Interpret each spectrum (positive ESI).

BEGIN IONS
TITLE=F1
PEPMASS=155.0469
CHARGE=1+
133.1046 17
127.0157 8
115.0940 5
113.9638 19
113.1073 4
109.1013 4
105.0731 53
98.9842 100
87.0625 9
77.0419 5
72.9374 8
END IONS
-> Composition C4H12O4P+; not identified further. Likely class: Organic phosphoric acids and derivatives. Possibly formed in the source. RT 4.0 min.
Assigned peaks: 127.0157: C2H8O4P+ (C2H4 lost); 98.9842: H4O4P+ (C4H8 lost)

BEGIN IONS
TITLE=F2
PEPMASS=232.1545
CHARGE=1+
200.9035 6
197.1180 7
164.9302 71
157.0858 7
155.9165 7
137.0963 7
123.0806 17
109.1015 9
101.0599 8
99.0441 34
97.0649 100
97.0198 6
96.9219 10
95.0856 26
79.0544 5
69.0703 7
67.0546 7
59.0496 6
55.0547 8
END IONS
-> C11H22NO4+; most likely C11H18O4 as [M+NH4]+. No structure assigned. RT 4.3 min.
Assigned peaks: 197.1180: C11H17O3+ (H2O + NH3 lost); 157.0858: C8H13O3+ (C3H9NO lost); 137.0963: C9H13O+ (C2H9NO3 lost); 123.0806: C8H11O+; 109.1015: C8H13+; 101.0599: C5H9O2+; 99.0441: C5H7O2+; 97.0649: C6H9O+; 95.0856: C7H11+; 79.0544: C6H7+; 69.0703: C5H9+; 67.0546: C5H7+; 59.0496: C3H7O+; 55.0547: C4H7+

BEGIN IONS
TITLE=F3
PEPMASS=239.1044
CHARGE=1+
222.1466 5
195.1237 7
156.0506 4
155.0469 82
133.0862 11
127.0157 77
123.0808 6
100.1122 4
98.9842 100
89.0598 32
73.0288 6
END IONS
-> C9H20O5P+; most likely C9H19O5P as [M+H]+. No structure assigned. Likely class: Organic phosphoric acids and derivatives. RT 4.4 min.
Assigned peaks: 155.0469: C4H12O4P+ (C5H8O lost); 127.0157: C2H8O4P+; 123.0808: C8H11O+; 98.9842: H4O4P+; 89.0598: C4H9O2+; 73.0288: C3H5O2+
Ranked candidates for C9H19O5P [M+H]+: CCOP(=O)(OCC)OCC=C(C)CO (in silico) 0.13; none of these 0.87

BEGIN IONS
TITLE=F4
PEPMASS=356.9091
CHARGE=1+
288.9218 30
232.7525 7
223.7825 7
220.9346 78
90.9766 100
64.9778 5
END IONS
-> No confident match or formula. RT 4.4 min.

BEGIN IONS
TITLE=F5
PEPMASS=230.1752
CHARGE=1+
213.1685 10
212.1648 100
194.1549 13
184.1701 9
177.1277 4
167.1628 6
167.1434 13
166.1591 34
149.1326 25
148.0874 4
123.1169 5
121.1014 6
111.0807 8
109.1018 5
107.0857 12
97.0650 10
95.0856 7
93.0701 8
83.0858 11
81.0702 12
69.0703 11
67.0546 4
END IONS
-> C12H24NO3+; most likely C12H23NO3 as [M+H]+. No structure assigned. Likely class: Fatty Acyls. RT 4.5 min.
Assigned peaks: 212.1648: C12H22NO2+ (H2O lost); 194.1549: C12H20NO+ (2 H2O lost); 184.1701: C11H22NO+ (CH2O2 lost); 177.1277: C12H17O+ (2 H2O + NH3 lost); 167.1434: C11H19O+ (CH5NO2 lost); 166.1591: C11H20N+ (CH2O2 + H2O lost); 149.1326: C11H17+ (CH7NO3 lost); 123.1169: C9H15+; 121.1014: C9H13+; 111.0807: C7H11O+; 109.1018: C8H13+; 107.0857: C8H11+; 97.0650: C6H9O+; 95.0856: C7H11+; 93.0701: C7H9+; 83.0858: C6H11+; 81.0702: C6H9+; 69.0703: C5H9+; 67.0546: C5H7+
Ranked candidates for C12H23NO3 [M+H]+: 12-amino-12-oxododecanoic acid, NC(=O)CCCCCCCCCCC(=O)O (in silico) 0.21; none of these 0.79

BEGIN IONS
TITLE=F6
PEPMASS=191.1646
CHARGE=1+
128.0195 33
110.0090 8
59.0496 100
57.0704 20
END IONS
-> C10H23O3+; most likely C10H22O3 as [M+H]+. No structure assigned. Likely class: Organooxygen compounds. RT 4.6 min.
Assigned peaks: 59.0496: C3H7O+; 57.0704: C4H9+
Ranked candidates for C10H22O3 [M+H]+: 1-(1-butoxypropan-2-yloxy)propan-2-ol, CCCCOCC(C)OCC(C)O 0.27; 2-(2-butoxypropoxy)propan-1-ol, CCCCOC(C)COC(C)CO 0.05; 3-(3-butoxypropoxy)propan-1-ol, CCCCOCCCOCCCO (in silico) 0.03; 1-(2-butoxypropoxy)propan-2-ol, CCCCOC(C)COCC(C)O 0.03; none of these 0.62

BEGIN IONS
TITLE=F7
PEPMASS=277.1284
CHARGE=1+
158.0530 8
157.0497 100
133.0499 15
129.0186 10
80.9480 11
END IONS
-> [M+H]+ of Triethyl citrate (C12H20O7); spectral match. C(C(=O)OCC)C(O)(CC(=O)OCC)C(=O)OCC. (Organic acids and derivatives / Carboxylic acids and derivatives). RT 4.7 min.
Assigned peaks: 157.0497: C7H9O4+; 133.0499: C5H9O4+; 129.0186: C5H5O4+

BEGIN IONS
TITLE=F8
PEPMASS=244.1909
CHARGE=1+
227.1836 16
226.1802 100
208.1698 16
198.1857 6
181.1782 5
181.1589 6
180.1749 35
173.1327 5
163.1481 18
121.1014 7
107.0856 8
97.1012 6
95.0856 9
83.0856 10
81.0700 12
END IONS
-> C13H26NO3+; most likely C13H25NO3 as [M+H]+. No structure assigned. Likely class: Fatty Acyls. RT 4.8 min.
Assigned peaks: 226.1802: C13H24NO2+ (H2O lost); 208.1698: C13H22NO+ (2 H2O lost); 198.1857: C12H24NO+ (CH2O2 lost); 181.1589: C12H21O+ (CH5NO2 lost); 180.1749: C12H22N+ (CH2O2 + H2O lost); 173.1327: C13H17+ (H9NO3 lost); 163.1481: C12H19+ (CH7NO3 lost); 121.1014: C9H13+; 107.0856: C8H11+; 97.1012: C7H13+; 95.0856: C7H11+; 83.0856: C6H11+; 81.0700: C6H9+
Ranked candidates for C13H25NO3 [M+H]+: 13-amino-13-oxotridecanoic acid, NC(=O)CCCCCCCCCCCC(=O)O (in silico) 0.21; none of these 0.79

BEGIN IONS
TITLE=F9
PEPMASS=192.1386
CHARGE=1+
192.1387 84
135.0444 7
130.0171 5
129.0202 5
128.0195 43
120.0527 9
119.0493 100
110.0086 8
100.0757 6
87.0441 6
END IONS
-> Composition C12H18NO+; not identified further. Likely class: Benzene and substituted derivatives. RT 5.0 min.
Assigned peaks: 192.1387: C12H18NO+ precursor; 119.0493: C8H7O+ (C4H11N lost); 100.0757: C5H10NO+ (C7H8 lost)

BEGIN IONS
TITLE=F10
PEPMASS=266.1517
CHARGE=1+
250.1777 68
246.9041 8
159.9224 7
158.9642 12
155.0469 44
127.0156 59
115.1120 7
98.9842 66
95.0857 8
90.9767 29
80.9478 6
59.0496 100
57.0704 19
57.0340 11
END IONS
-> Composition C13H25KNO2+; not identified further. This ion alone may not settle the call. RT 5.1 min.
Assigned peaks: 155.0469: C6H12KO2+; 127.0156: C4H8KO2+; 115.1120: C7H15O+; 98.9842: C2H4KO2+; 95.0857: C7H11+; 59.0496: C3H7O+; 57.0704: C4H9+; 57.0340: C3H5O+

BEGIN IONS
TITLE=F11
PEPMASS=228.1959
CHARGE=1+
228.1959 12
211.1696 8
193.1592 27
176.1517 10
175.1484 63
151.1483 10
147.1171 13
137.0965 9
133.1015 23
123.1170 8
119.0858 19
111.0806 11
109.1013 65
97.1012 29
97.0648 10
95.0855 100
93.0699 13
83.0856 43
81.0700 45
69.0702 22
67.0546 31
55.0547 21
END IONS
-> Composition C13H26NO2+; not identified further. Likely class: Fatty Acyls. RT 5.2 min.
Assigned peaks: 228.1959: C13H26NO2+ precursor; 211.1696: C13H23O2+ (NH3 lost); 193.1592: C13H21O+ (H2O + NH3 lost); 175.1484: C13H19+ (2 H2O + NH3 lost); 151.1483: C11H19+ (C2H7NO2 lost); 147.1171: C11H15+ (C2H11NO2 lost); 133.1015: C10H13+ (C3H13NO2 lost); 123.1170: C9H15+; 119.0858: C9H11+; 111.0806: C7H11O+; 109.1013: C8H13+; 97.1012: C7H13+; 97.0648: C6H9O+; 95.0855: C7H11+; 93.0699: C7H9+; 83.0856: C6H11+; 81.0700: C6H9+; 69.0702: C5H9+; 67.0546: C5H7+; 55.0547: C4H7+

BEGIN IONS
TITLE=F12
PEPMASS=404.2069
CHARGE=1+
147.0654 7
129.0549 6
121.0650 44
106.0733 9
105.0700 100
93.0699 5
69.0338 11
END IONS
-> C22H30NO6+; most likely C22H26O6 as [M+NH4]+. No structure assigned. RT 5.4 min.
Assigned peaks: 147.0654: C6H11O4+; 129.0549: C6H9O3+; 121.0650: C8H9O+; 105.0700: C8H9+; 93.0699: C7H9+; 69.0338: C4H5O+
Ranked candidates for C22H26O6 [M+NH4]+: Cc1ccc(C2OC3COC(c4ccc(C)cc4)OC3C(C(O)CO)O2)cc1 0.47; Cc1ccc(C2OCC(C(O)C(O)C3COC(c4ccc(C)cc4)O3)O2)cc1 0.09; Cc1ccccc1C1OC2COC(c3ccccc3C)OC2C(C(O)CO)O1 0.04; Cc1ccc(C2OCC(C3OC(c4ccc(C)cc4)OC3C(O)CO)O2)cc1 0.03; none of these 0.37

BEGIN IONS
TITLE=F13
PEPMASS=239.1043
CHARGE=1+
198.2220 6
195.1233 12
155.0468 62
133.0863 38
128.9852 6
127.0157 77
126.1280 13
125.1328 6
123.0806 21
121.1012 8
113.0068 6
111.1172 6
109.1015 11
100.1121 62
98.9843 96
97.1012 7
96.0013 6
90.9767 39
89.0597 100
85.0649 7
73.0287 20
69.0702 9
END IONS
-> C9H20O5P+; most likely C9H19O5P as [M+H]+. No structure assigned. Likely class: Organic phosphoric acids and derivatives. RT 5.8 min.
Assigned peaks: 155.0468: C4H12O4P+ (C5H8O lost); 127.0157: C2H8O4P+; 125.1328: C9H17+; 123.0806: C8H11O+; 121.1012: C9H13+; 111.1172: C8H15+; 109.1015: C8H13+; 98.9843: H4O4P+; 97.1012: C7H13+; 89.0597: C4H9O2+; 85.0649: C5H9O+; 73.0287: C3H5O2+; 69.0702: C5H9+
Ranked candidates for C9H19O5P [M+H]+: CCOP(=O)(OCC)OCC=C(C)CO (in silico) 0.13; none of these 0.87

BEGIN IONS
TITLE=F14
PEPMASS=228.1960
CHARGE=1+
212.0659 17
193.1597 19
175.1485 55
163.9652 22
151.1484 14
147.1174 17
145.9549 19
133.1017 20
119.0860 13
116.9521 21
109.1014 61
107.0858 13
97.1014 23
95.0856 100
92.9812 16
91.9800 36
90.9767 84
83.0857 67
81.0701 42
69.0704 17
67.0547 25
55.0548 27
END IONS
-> Composition C13H26NO2+; not identified further. RT 5.8 min.
Assigned peaks: 193.1597: C13H21O+ (H2O + NH3 lost); 175.1485: C13H19+ (2 H2O + NH3 lost); 151.1484: C11H19+ (C2H7NO2 lost); 147.1174: C11H15+ (C2H11NO2 lost); 133.1017: C10H13+ (C3H13NO2 lost); 119.0860: C9H11+; 109.1014: C8H13+; 107.0858: C8H11+; 97.1014: C7H13+; 95.0856: C7H11+; 83.0857: C6H11+; 81.0701: C6H9+; 69.0704: C5H9+; 67.0547: C5H7+; 55.0548: C4H7+

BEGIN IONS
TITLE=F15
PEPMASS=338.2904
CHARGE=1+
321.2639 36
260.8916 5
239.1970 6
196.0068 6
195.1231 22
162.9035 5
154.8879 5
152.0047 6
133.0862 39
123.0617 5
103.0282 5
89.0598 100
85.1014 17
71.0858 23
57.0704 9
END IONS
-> C17H40NO5+; most likely C17H36O5 as [M+NH4]+. No structure assigned. Likely class: Organooxygen compounds. RT 6.1 min.
Assigned peaks: 321.2639: C17H37O5+ (NH3 lost); 195.1231: C8H19O5+; 85.1014: C6H13+; 71.0858: C5H11+; 57.0704: C4H9+
Ranked candidates for C17H36O5 [M+NH4]+: 2-[2-[2-(2-nonoxyethoxy)ethoxy]ethoxy]ethanol, CCCCCCCCCOCCOCCOCCOCCO 0.29; 2-[2-[2-[2-(7-methyloctoxy)ethoxy]ethoxy]ethoxy]ethanol, CC(C)CCCCCCOCCOCCOCCOCCO 0.18; 2-[2-[2-[2-(6-methyloctoxy)ethoxy]ethoxy]ethoxy]ethanol, CCC(C)CCCCCOCCOCCOCCOCCO 0.09; none of these 0.44

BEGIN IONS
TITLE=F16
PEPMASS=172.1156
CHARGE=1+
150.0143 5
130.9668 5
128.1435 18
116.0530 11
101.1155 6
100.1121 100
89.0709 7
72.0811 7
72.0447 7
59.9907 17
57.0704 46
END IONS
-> C9H18NS+; most likely C9H17NS as [M+H]+. No structure assigned. Likely class: Isothiocyanates. RT 6.3 min.
Assigned peaks: 128.1435: C8H18N+ (CS lost); 116.0530: C5H10NS+ (C4H8 lost); 100.1121: C6H14N+ (C3H4S lost); 72.0811: C4H10N+; 59.9907: CH2NS+; 57.0704: C4H9+
Ranked candidates for C9H17NS [M+H]+: CC(C)CCCCCN=C=S (in silico) 0.09; 1-isothiocyanatooctane, CCCCCCCCN=C=S 0.05; none of these 0.86

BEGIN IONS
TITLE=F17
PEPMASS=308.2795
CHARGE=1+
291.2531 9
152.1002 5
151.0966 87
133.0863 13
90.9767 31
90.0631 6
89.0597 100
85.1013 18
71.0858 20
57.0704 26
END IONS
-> C16H38NO4+; most likely C16H34O4 as [M+NH4]+. No structure assigned. Likely class: Organooxygen compounds. RT 6.4 min.
Assigned peaks: 291.2531: C16H35O4+ (NH3 lost); 151.0966: C6H15O4+; 85.1013: C6H13+; 71.0858: C5H11+; 57.0704: C4H9+
Ranked candidates for C16H34O4 [M+NH4]+: 2-[2-(2-decoxyethoxy)ethoxy]ethanol, CCCCCCCCCCOCCOCCOCCO 0.49; 2-[2-[2-(8-methylnonoxy)ethoxy]ethoxy]ethanol, CC(C)CCCCCCCOCCOCCOCCO 0.14; 2-[2-[2-(3-methylnonoxy)ethoxy]ethoxy]ethanol, CCCCCCC(C)CCOCCOCCOCCO 0.06; 2-[2-[2-(7-methylnonoxy)ethoxy]ethoxy]ethanol, CCC(C)CCCCCCOCCOCCOCCO 0.04; none of these 0.27

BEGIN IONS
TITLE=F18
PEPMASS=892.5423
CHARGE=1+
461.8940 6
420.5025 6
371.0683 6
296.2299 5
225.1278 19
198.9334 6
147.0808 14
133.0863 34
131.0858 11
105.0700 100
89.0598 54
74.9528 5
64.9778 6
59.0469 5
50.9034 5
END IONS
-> C48H78NO14+; most likely C48H74O14 as [M+NH4]+. No structure assigned. Likely class: Benzene and substituted derivatives. RT 6.5 min.
Assigned peaks: 225.1278: C16H17O+; 147.0808: C10H11O+; 131.0858: C10H11+; 105.0700: C8H9+
Ranked candidates for C48H74O14 [M+NH4]+: CC(c1ccccc1)c1ccc(OCCOCCOCCOCCOCCOCCOCCOCCOCCOCCOCCOCCOCCO)c(C(C)c2ccccc2)c1 0.30; none of these 0.70

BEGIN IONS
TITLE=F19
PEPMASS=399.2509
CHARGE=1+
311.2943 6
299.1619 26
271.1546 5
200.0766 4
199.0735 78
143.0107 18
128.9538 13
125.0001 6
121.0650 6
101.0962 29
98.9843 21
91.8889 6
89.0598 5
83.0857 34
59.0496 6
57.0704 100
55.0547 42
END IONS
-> [M+H]+ of C18H39O7P: Tri(butoxyethyl)phosphate, CCCCOCCOP(=O)(OCCOCCCC)OCCOCCCC. Likely class: Organic phosphoric acids and derivatives. RT 6.5 min.
Assigned peaks: 299.1619: C12H28O6P+; 199.0735: C6H16O5P+; 143.0107: C2H8O5P+; 125.0001: C2H6O4P+; 121.0650: C8H9O+; 101.0962: C6H13O+; 98.9843: H4O4P+; 89.0598: C4H9O2+; 83.0857: C6H11+; 59.0496: C3H7O+; 57.0704: C4H9+; 55.0547: C4H7+
Ranked candidates for C18H39O7P [M+H]+: Tri(butoxyethyl)phosphate, CCCCOCCOP(=O)(OCCOCCCC)OCCOCCCC 0.95; none of these 0.05

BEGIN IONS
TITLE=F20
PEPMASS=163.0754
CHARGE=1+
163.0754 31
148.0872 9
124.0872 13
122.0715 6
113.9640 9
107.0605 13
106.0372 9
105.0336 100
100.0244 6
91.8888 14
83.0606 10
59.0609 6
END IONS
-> Composition C10H11O2+; not identified further. Possibly formed in the source. RT 6.6 min.
Assigned peaks: 163.0754: C10H11O2+ precursor; 105.0336: C7H5O+ (C3H6O lost)

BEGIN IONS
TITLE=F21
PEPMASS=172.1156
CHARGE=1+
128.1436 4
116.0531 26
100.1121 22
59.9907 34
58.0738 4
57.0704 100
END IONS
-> C9H18NS+; most likely C9H17NS as [M+H]+. No structure assigned. Likely class: Isothiocyanates. RT 6.7 min.
Assigned peaks: 128.1436: C8H18N+ (CS lost); 116.0531: C5H10NS+ (C4H8 lost); 100.1121: C6H14N+ (C3H4S lost); 59.9907: CH2NS+; 57.0704: C4H9+
Ranked candidates for C9H17NS [M+H]+: 2-isothiocyanato-2,4,4-trimethylpentane, CC(C)(C)CC(C)(C)N=C=S 0.11; CC(C)CCCCCN=C=S (in silico) 0.05; 1-isothiocyanato-2,4,4-trimethylpentane, CC(CN=C=S)CC(C)(C)C 0.05; none of these 0.79

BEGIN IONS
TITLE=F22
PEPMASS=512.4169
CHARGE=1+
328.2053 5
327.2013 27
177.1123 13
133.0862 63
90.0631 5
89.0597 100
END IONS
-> C26H58NO8+; most likely C26H54O8 as [M+NH4]+. No structure assigned. Likely class: Organooxygen compounds. RT 6.9 min.
Assigned peaks: 327.2013: C14H31O8+; 177.1123: C8H17O4+; 133.0862: C6H13O3+; 89.0597: C4H9O2+
Ranked candidates for C26H54O8 [M+NH4]+: Dodecylheptaglycol, CCCCCCCCCCCCOCCOCCOCCOCCOCCOCCOCCO 0.30; CCCCCCCCCCC(C)OCCOCCOCCOCCOCCOCCOCCO (in silico) 0.05; none of these 0.65

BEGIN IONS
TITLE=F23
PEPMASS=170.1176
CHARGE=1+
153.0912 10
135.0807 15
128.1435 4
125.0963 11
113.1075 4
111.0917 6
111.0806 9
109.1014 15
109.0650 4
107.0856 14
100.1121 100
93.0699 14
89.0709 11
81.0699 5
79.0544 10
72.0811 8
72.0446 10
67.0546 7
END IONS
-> Best ion formula, uncertain: C9H16NO2+. RT 7.0 min.
Assigned peaks: 153.0912: C9H13O2+ (NH3 lost); 135.0807: C9H11O+ (H2O + NH3 lost); 125.0963: C8H13O+ (CH3NO lost); 111.0806: C7H11O+ (C2H5NO lost); 109.1014: C8H13+ (CH3NO2 lost); 109.0650: C7H9O+ (C2H7NO lost); 107.0856: C8H11+ (CH5NO2 lost); 100.1121: C6H14N+ (C3H2O2 lost); 93.0699: C7H9+ (C2H7NO2 lost); 81.0699: C6H9+ (C3H7NO2 lost); 79.0544: C6H7+ (C3H9NO2 lost); 72.0811: C4H10N+ (C5H6O2 lost); 72.0446: C3H6NO+ (C6H10O lost); 67.0546: C5H7+

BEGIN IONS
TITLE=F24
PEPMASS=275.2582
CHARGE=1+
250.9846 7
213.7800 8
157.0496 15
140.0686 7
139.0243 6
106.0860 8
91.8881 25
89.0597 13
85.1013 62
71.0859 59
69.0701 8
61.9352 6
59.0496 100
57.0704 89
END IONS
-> C16H35O3+; most likely C16H34O3 as [M+H]+. No structure assigned. RT 7.1 min.
Assigned peaks: 85.1013: C6H13+; 71.0859: C5H11+; 69.0701: C5H9+; 59.0496: C3H7O+; 57.0704: C4H9+
Ranked candidates for C16H34O3 [M+H]+: 1-(1-decoxypropan-2-yloxy)propan-2-ol, CCCCCCCCCCOCC(C)OCC(C)O 0.11; CC(C)CCCC(C)CCOCC(C)OCC(C)O (in silico) 0.08; none of these 0.81

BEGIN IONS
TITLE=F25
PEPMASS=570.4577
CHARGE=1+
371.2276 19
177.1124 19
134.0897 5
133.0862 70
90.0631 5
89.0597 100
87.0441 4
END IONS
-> C29H64NO9+; most likely C29H60O9 as [M+NH4]+. No structure assigned. Likely class: Organooxygen compounds. RT 7.2 min.
Assigned peaks: 371.2276: C16H35O9+; 177.1124: C8H17O4+; 133.0862: C6H13O3+; 89.0597: C4H9O2+; 87.0441: C4H7O2+
Ranked candidates for C29H60O9 [M+NH4]+: CCCCCCCCCCCC(C)OCCOCCOCCOCCOCCOCCOCCOCCO 0.26; CCCCCCCCCCCCCOCCOCCOCCOCCOCCOCCOCCOCCO 0.14; CCCCCCCCCCC(CC)OCCOCCOCCOCCOCCOCCOCCOCCO (in silico) 0.04; CCCCCCC(CCCCCC)OCCOCCOCCOCCOCCOCCOCCOCCO (in silico) 0.03; none of these 0.53

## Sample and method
Acquired on: Q Exactive
Study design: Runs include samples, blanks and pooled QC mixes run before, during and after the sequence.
Title: Laboratory UC Berkeley Metabolomics
Accession: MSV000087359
